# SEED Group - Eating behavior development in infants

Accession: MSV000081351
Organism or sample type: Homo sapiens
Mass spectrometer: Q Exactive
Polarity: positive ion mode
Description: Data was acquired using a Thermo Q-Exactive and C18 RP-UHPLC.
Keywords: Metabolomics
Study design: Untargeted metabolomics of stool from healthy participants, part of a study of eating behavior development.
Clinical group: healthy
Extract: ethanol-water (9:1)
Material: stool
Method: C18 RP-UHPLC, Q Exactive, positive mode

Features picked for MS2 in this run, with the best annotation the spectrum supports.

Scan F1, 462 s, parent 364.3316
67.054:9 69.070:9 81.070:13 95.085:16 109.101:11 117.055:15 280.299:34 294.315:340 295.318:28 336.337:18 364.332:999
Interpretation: Assigned ions: 336.337 C21H42N3+, 294.315 C20H40N+, 280.299 C19H38N+, 95.085 C7H11+. Ion formula C22H42N3O+; adduct and structure open.

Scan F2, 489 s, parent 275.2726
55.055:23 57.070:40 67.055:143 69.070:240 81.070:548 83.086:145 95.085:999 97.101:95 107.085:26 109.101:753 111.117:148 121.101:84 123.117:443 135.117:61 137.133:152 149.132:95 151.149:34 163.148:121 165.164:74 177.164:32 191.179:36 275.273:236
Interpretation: Peaks explained: 109.101 C8H13+, 95.085 C7H11+, 81.070 C6H9+. Ion formula C20H35+; adduct and structure open.

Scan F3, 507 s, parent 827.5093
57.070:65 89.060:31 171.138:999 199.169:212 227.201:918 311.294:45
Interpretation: No annotation.

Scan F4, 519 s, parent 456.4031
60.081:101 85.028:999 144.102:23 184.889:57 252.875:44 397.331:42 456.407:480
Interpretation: Main product ions: 397.331 C24H45O4+, 85.028 C4H5O2+, 60.081 C3H10N+. Fragments are those of a acylcarnitine. Mass fits CAR 20:0, C27H53NO4, as [M+H]+. Branching and the place of the chain on the backbone are not determined.
